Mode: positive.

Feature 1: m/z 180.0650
56.965 [654] 72.938 [48] 79.055 [235][C6H7+] 91.055 [92][C7H7+ (loss of C2H3NO3)] 95.049 [52][C6H7O+ (loss of C3H3NO2)] 97.992 [173] 106.065 [382][C7H8N+ (loss of C2H2O3)] 107.049 [156][C7H7O+ (loss of C2H3NO2)] 116.002 [145] 116.050 [99][C8H6N+ (loss of CH2O2 + H2O)] 120.045 [48][C7H6NO+ (loss of C2H4O2)] 134.012 [79] 134.060 [502][C8H8NO+ (loss of CH2O2)] 135.044 [71][C8H7O2+ (loss of CH3NO)] 138.034 [63] 144.044 [86][C9H6NO+ (loss of 2 H2O)] 162.055 [999][C9H8NO2+ (loss of H2O)] 180.065 [802][C9H10NO3+ (precursor)]
Annotation: Composition C9H10NO3+; not identified further. Possibly formed in the source. It comes off at 270 s.

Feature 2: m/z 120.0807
77.039 [32][C6H5+ (loss of C2H5N)] 91.055 [88][C7H7+ (loss of CH3N)] 93.070 [110][C7H9+ (loss of HCN)] 95.050 [79] 103.055 [718][C8H7+ (loss of NH3)] 120.081 [999][C8H10N+ (precursor)]
Annotation: Composition C8H10N+; not identified further. It comes off at 274 s.

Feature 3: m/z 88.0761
60.045 [999][C2H6NO+ (loss of C2H4)] 70.066 [575][C4H8N+ (loss of H2O)] 71.013 [58] 71.050 [61][C4H7O+ (loss of NH3)] 88.076 [434][C4H10NO+ (precursor)]
Annotation: C4H10NO+; most likely C4H9NO as [M+H]+. No structure assigned. It comes off at 297 s.
Candidates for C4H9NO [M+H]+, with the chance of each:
- 41% N-ethylacetamide, CCNC(C)=O
- 6% 3-methylazetidin-2-ol, CC1CNC1O
- 6% 1-methylazetidin-2-ol, CN1CCC1O
- 4% 2-methylazetidin-2-ol, CC1(O)CCN1
- 43% none of these

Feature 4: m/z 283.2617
55.055 [665][C4H7+] 56.966 [201] 57.071 [275][C4H9+] 67.055 [853][C5H7+] 69.070 [609][C5H9+] 71.050 [170][C4H7O+] 71.086 [175][C5H11+] 79.055 [298][C6H7+] 81.070 [955][C6H9+] 83.086 [432][C6H11+] 93.070 [205][C7H9+] 95.086 [999][C7H11+] 97.102 [282][C7H13+] 107.086 [174][C8H11+] 109.101 [517][C8H13+] 121.101 [173][C9H13+] 135.117 [180][C10H15+] 283.263 [772][C18H35O2+ (precursor)]
Annotation: C18H35O2+; most likely C18H34O2 as [M+H]+. No structure assigned. It comes off at 282 s.

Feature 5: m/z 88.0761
53.039 [42][C4H5+ (loss of H2O + NH3)] 60.045 [999][C2H6NO+ (loss of C2H4)] 70.066 [573][C4H8N+ (loss of H2O)] 71.013 [75] 71.050 [69][C4H7O+ (loss of NH3)] 88.076 [482][C4H10NO+ (precursor)]
Annotation: C4H10NO+; most likely C4H9NO as [M+H]+. No structure assigned. It comes off at 260 s.
Candidates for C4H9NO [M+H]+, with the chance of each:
- 41% N-ethylacetamide, CCNC(C)=O
- 6% 3-methylazetidin-2-ol, CC1CNC1O
- 6% 1-methylazetidin-2-ol, CN1CCC1O
- 4% 2-methylazetidin-2-ol, CC1(O)CCN1
- 43% none of these

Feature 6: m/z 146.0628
53.039 [55][C4H5+ (loss of C2H7NOS)] 55.055 [999][C4H7+ (loss of C2H5NOS)] 58.996 [79][C2H3S+ (loss of C4H9NO)] 61.011 [579][C2H5S+ (loss of C4H7NO)] 65.006 [364][CH5OS+ (loss of C5H7N)] 67.055 [53][C5H7+ (loss of CH5NOS)] 70.066 [85][C4H8N+ (loss of C2H4OS)] 75.027 [99][C3H7S+ (loss of C3H5NO)] 81.034 [109][C5H5O+ (loss of CH7NS)] 82.066 [407][C5H8N+ (loss of CH4OS)] 87.027 [340][C4H7S+ (loss of C2H5NO)] 91.055 [71] 98.060 [249][C5H8NO+ (loss of CH4S)] 101.042 [275][C5H9S+ (loss of CH3NO)] 118.065 [165] 129.037 [81][C6H9OS+ (loss of NH3)] 146.060 [333] 146.064 [275][C6H12NOS+ (precursor)]
Annotation: Composition C6H12NOS+; not identified further. Class: Sulfoxides. It comes off at 260 s.

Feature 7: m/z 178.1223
55.055 [57][C4H7+] 58.066 [243][C3H8N+] 71.991 [135] 88.022 [46] 91.055 [999][C7H7+ (loss of C4H9NO)] 107.049 [58][C7H7O+ (loss of C4H9N)] 114.037 [148] 119.049 [481][C8H7O+ (loss of C3H9N)] 132.044 [83] 134.060 [175][C8H8NO+ (loss of C3H8)] 178.123 [691][C11H16NO+ (precursor)]
Annotation: Composition C11H16NO+; not identified further. It comes off at 299 s.
Candidates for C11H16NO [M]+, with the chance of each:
- 9% trimethyl-(2-oxo-1-phenylethyl)azanium, C[N+](C)(C)C(C=O)c1ccccc1
- 9% (4-formylphenyl)methyl-trimethylazanium, C[N+](C)(C)Cc1ccc(C=O)cc1
- 7% trimethyl(phenacyl)azanium, C[N+](C)(C)CC(=O)c1ccccc1
- 75% none of these

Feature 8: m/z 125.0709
56.050 [124][C3H6N+ (loss of C3H3NO)] 56.965 [50] 70.066 [55][C4H8N+ (loss of C2HNO)] 73.000 [28] 79.055 [40] 80.050 [66][C5H6N+ (loss of CH3NO)] 82.006 [115] 82.066 [30][C5H8N+ (loss of HNCO)] 83.061 [224][C4H7N2+ (loss of C2H2O)] 84.045 [177][C4H6NO+ (loss of C2H3N)] 84.056 [60] 97.029 [49] 97.076 [245][C5H9N2+ (loss of CO)] 102.022 [73] 107.061 [210][C6H7N2+ (loss of H2O)] 108.071 [92] 120.033 [46] 125.071 [999][C6H9N2O+ (precursor)]
Annotation: Composition C6H9N2O+; not identified further. It comes off at 276 s.

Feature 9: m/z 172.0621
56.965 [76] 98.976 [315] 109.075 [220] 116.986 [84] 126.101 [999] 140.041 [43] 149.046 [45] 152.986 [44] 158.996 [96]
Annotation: Unassigned. It comes off at 274 s.

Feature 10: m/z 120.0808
77.039 [56][C6H5+ (loss of C2H5N)] 91.055 [89][C7H7+ (loss of CH3N)] 93.070 [114][C7H9+ (loss of HCN)] 95.050 [60] 103.055 [739][C8H7+ (loss of NH3)] 120.081 [999][C8H10N+ (precursor)]
Annotation: Composition C8H10N+; not identified further. It comes off at 285 s.

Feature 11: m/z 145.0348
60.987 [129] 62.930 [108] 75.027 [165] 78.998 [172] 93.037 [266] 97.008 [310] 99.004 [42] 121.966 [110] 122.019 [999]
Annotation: Unassigned. It comes off at 272 s.

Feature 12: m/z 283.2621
55.055 [820][C4H7+] 56.965 [159] 57.071 [248][C4H9+] 67.055 [789][C5H7+] 69.070 [546][C5H9+] 71.050 [204][C4H7O+] 79.055 [273][C6H7+] 81.070 [775][C6H9+] 83.086 [430][C6H11+] 84.960 [255] 93.070 [178][C7H9+] 95.086 [668][C7H11+] 97.065 [174][C6H9O+] 97.102 [199][C7H13+] 109.101 [361][C8H13+] 135.117 [304][C10H15+] 187.039 [185] 283.263 [999][C18H35O2+ (precursor)]
Annotation: C18H35O2+; most likely C18H34O2 as [M+H]+. No structure assigned. It comes off at 257 s.

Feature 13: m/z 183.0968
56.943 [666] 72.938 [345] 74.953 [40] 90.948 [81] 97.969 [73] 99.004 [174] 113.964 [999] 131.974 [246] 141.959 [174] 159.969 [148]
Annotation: Unassigned. It comes off at 269 s.

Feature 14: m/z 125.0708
56.050 [111][C3H6N+ (loss of C3H3NO)] 56.965 [48] 70.066 [63][C4H8N+ (loss of C2HNO)] 73.000 [32] 79.055 [42] 80.050 [82][C5H6N+ (loss of CH3NO)] 82.006 [124] 83.061 [219][C4H7N2+ (loss of C2H2O)] 83.976 [36] 84.045 [181][C4H6NO+ (loss of C2H3N)] 84.056 [78] 88.012 [28] 97.029 [64] 97.076 [215][C5H9N2+ (loss of CO)] 102.022 [76] 107.061 [208][C6H7N2+ (loss of H2O)] 120.033 [48] 125.071 [999][C6H9N2O+ (precursor)]
Annotation: Composition C6H9N2O+; not identified further. It comes off at 300 s.

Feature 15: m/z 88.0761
53.039 [43][C4H5+ (loss of H2O + NH3)] 60.045 [999][C2H6NO+ (loss of C2H4)] 70.066 [651][C4H8N+ (loss of H2O)] 71.013 [62] 71.050 [77][C4H7O+ (loss of NH3)] 88.076 [474][C4H10NO+ (precursor)]
Annotation: C4H10NO+; most likely C4H9NO as [M+H]+. No structure assigned. It comes off at 284 s.
Candidates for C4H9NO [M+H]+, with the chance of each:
- 41% N-ethylacetamide, CCNC(C)=O
- 6% 3-methylazetidin-2-ol, CC1CNC1O
- 6% 1-methylazetidin-2-ol, CN1CCC1O
- 4% 2-methylazetidin-2-ol, CC1(O)CCN1
- 43% none of these

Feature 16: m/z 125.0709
56.050 [145][C3H6N+ (loss of C3H3NO)] 56.965 [66] 69.045 [39][C3H5N2+ (loss of C3H4O)] 70.066 [44][C4H8N+ (loss of C2HNO)] 80.050 [46][C5H6N+ (loss of CH3NO)] 82.005 [99] 83.061 [246][C4H7N2+ (loss of C2H2O)] 84.045 [227][C4H6NO+ (loss of C2H3N)] 84.056 [78] 88.012 [49] 97.029 [60] 97.076 [197][C5H9N2+ (loss of CO)] 98.097 [40] 100.025 [44] 102.022 [96] 107.061 [166][C6H7N2+ (loss of H2O)] 108.071 [136] 125.071 [999][C6H9N2O+ (precursor)]
Annotation: Composition C6H9N2O+; not identified further. It comes off at 289 s.

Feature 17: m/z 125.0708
55.055 [25][C4H7+ (loss of C2H2N2O)] 56.050 [105][C3H6N+ (loss of C3H3NO)] 56.965 [39] 66.034 [26][C4H4N+ (loss of C2H5NO)] 70.066 [42][C4H8N+ (loss of C2HNO)] 79.055 [42] 80.050 [37][C5H6N+ (loss of CH3NO)] 82.005 [54] 82.066 [28][C5H8N+ (loss of HNCO)] 83.061 [231][C4H7N2+ (loss of C2H2O)] 84.045 [169][C4H6NO+ (loss of C2H3N)] 84.056 [72] 97.029 [69] 97.076 [192][C5H9N2+ (loss of CO)] 102.022 [33] 107.061 [164][C6H7N2+ (loss of H2O)] 108.071 [27] 125.071 [999][C6H9N2O+ (precursor)]
Annotation: Composition C6H9N2O+; not identified further. It comes off at 263 s.

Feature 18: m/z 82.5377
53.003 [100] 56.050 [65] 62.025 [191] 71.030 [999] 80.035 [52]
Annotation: Unknown. It comes off at 297 s.

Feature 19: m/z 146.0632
53.039 [70][C4H5+ (loss of C2H7NOS)] 54.034 [54][C3H4N+ (loss of C3H8OS)] 55.055 [999][C4H7+ (loss of C2H5NOS)] 58.996 [65][C2H3S+ (loss of C4H9NO)] 61.011 [482][C2H5S+ (loss of C4H7NO)] 65.006 [306][CH5OS+ (loss of C5H7N)] 70.066 [79][C4H8N+ (loss of C2H4OS)] 75.027 [99][C3H7S+ (loss of C3H5NO)] 81.034 [75][C5H5O+ (loss of CH7NS)] 82.066 [366][C5H8N+ (loss of CH4OS)] 87.027 [281][C4H7S+ (loss of C2H5NO)] 98.060 [175][C5H8NO+ (loss of CH4S)] 101.042 [280][C5H9S+ (loss of CH3NO)] 118.065 [51] 122.020 [54] 129.037 [89][C6H9OS+ (loss of NH3)] 146.060 [55] 146.063 [303][C6H12NOS+ (precursor)]
Annotation: Composition C6H12NOS+; not identified further. Class: Sulfoxides. It comes off at 294 s.

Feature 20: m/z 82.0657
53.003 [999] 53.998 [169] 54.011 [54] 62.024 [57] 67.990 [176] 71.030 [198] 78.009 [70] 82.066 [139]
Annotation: Not annotated. It comes off at 287 s.

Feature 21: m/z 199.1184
56.965 [59] 68.050 [118][C4H6N+] 70.066 [88][C4H8N+] 74.097 [210][C4H12N+] 79.055 [148][C6H7+] 81.058 [131] 96.081 [999][C6H10N+] 100.076 [52][C5H10NO+ (loss of C3H5N3O)] 113.071 [296][C5H9N2O+ (loss of C3H6N2O)] 125.003 [57] 139.086 [985][C7H11N2O+ (loss of CH4N2O)]
Annotation: C8H15N4O2+; most likely C8H14N4O2 as [M+H]+. No structure assigned. It comes off at 258 s.
Candidates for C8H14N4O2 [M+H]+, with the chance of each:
- 10% CC1NC(=O)NC2NC(=O)NC(C)C12
- 90% none of these

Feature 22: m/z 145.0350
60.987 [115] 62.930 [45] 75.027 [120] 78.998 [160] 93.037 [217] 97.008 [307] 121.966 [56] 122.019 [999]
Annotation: Unassigned. It comes off at 254 s.

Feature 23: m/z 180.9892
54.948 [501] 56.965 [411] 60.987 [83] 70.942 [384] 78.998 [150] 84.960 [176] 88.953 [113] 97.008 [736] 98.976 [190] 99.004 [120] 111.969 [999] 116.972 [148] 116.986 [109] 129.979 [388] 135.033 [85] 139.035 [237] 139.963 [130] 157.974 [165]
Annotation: No confident match or formula. It comes off at 259 s.

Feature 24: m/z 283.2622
55.055 [755][C4H7+] 57.071 [390][C4H9+] 67.055 [734][C5H7+] 69.071 [608][C5H9+] 71.050 [246][C4H7O+] 71.086 [214][C5H11+] 79.055 [273][C6H7+] 81.070 [787][C6H9+] 83.086 [476][C6H11+] 93.070 [282][C7H9+] 95.086 [928][C7H11+] 107.086 [206][C8H11+] 109.101 [435][C8H13+] 121.102 [177][C9H13+] 123.117 [175][C9H15+] 135.117 [188][C10H15+] 208.883 [153] 283.263 [999][C18H35O2+ (precursor)]
Annotation: C18H35O2+; most likely C18H34O2 as [M+H]+. No structure assigned. It comes off at 268 s.

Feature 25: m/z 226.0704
65.039 [53][C5H5+] 79.055 [89][C6H7+] 91.055 [110][C7H7+] 106.065 [169][C7H8N+] 107.049 [91][C7H7O+] 119.049 [49][C8H7O+] 121.029 [106][C7H5O2+] 134.060 [361][C8H8NO+ (loss of C2H4O4)] 135.044 [61][C8H7O2+ (loss of C2H5NO3)] 144.044 [68] 145.028 [52][C9H5O2+ (loss of CH7NO3)] 149.023 [88] 162.055 [896][C9H8NO2+ (loss of CH2O2 + H2O)] 163.039 [165][C9H7O3+ (loss of CH5NO2)] 167.034 [653][C8H7O4+ (loss of C2H5NO)] 180.065 [999][C9H10NO3+ (loss of CH2O2)] 191.034 [56][C10H7O4+ (loss of H2O + NH3)] 209.044 [668][C10H9O5+ (loss of NH3)]
Annotation: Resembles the [M+H]+ spectrum of dopa (NC(Cc1ccc(O)c(O)c1)C(=O)O, m/z 198.0761); the precursor differs by +CO. So [M+H]+ of C10H11NO5. The formula is firmer than the structure. It comes off at 280 s.

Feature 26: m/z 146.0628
53.039 [53][C4H5+ (loss of C2H7NOS)] 54.035 [59][C3H4N+ (loss of C3H8OS)] 55.055 [999][C4H7+ (loss of C2H5NOS)] 58.996 [65][C2H3S+ (loss of C4H9NO)] 61.011 [481][C2H5S+ (loss of C4H7NO)] 65.006 [325][CH5OS+ (loss of C5H7N)] 67.055 [44][C5H7+ (loss of CH5NOS)] 70.066 [93][C4H8N+ (loss of C2H4OS)] 75.027 [99][C3H7S+ (loss of C3H5NO)] 81.034 [105][C5H5O+ (loss of CH7NS)] 82.066 [435][C5H8N+ (loss of CH4OS)] 87.027 [313][C4H7S+ (loss of C2H5NO)] 98.060 [188][C5H8NO+ (loss of CH4S)] 101.042 [296][C5H9S+ (loss of CH3NO)] 129.037 [77][C6H9OS+ (loss of NH3)] 146.063 [428][C6H12NOS+ (precursor)]
Annotation: Composition C6H12NOS+; not identified further. It comes off at 282 s.

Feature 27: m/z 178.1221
58.066 [221][C3H8N+] 71.991 [76] 91.055 [999][C7H7+ (loss of C4H9NO)] 114.038 [81] 119.049 [473][C8H7O+ (loss of C3H9N)] 178.123 [756][C11H16NO+ (precursor)]
Annotation: Composition C11H16NO+; not identified further. It comes off at 269 s.
Candidates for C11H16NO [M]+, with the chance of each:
- 9% trimethyl-(2-oxo-1-phenylethyl)azanium, C[N+](C)(C)C(C=O)c1ccccc1
- 9% (4-formylphenyl)methyl-trimethylazanium, C[N+](C)(C)Cc1ccc(C=O)cc1
- 7% trimethyl(phenacyl)azanium, C[N+](C)(C)CC(=O)c1ccccc1
- 75% none of these

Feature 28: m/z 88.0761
53.039 [44][C4H5+ (loss of H2O + NH3)] 60.045 [999][C2H6NO+ (loss of C2H4)] 70.066 [611][C4H8N+ (loss of H2O)] 71.013 [72] 71.050 [70][C4H7O+ (loss of NH3)] 88.076 [452][C4H10NO+ (precursor)]
Annotation: C4H10NO+; most likely C4H9NO as [M+H]+. No structure assigned. It comes off at 272 s.
Candidates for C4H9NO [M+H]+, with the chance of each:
- 41% N-ethylacetamide, CCNC(C)=O
- 6% 3-methylazetidin-2-ol, CC1CNC1O
- 6% 1-methylazetidin-2-ol, CN1CCC1O
- 4% 2-methylazetidin-2-ol, CC1(O)CCN1
- 43% none of these

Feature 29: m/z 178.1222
58.066 [264][C3H8N+] 91.055 [999][C7H7+ (loss of C4H9NO)] 119.049 [468][C8H7O+ (loss of C3H9N)] 178.123 [761][C11H16NO+ (precursor)]
Annotation: Composition C11H16NO+; not identified further. It comes off at 257 s.
Candidates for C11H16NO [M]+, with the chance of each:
- 9% trimethyl-(2-oxo-1-phenylethyl)azanium, C[N+](C)(C)C(C=O)c1ccccc1
- 9% (4-formylphenyl)methyl-trimethylazanium, C[N+](C)(C)Cc1ccc(C=O)cc1
- 7% trimethyl(phenacyl)azanium, C[N+](C)(C)CC(=O)c1ccccc1
- 75% none of these

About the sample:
Organism: Arabidopsis thaliana
Mass spectrometer: Q Exactive
Extract: methanol-water (1:1)
Setting: far-red enriched light
Time: 0 h after wounding
Treatment: wounding
Genotype: wild type (Col)
Material: leaves
Method: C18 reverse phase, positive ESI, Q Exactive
Title: Athaliana WT mutant 0-6h positive mode
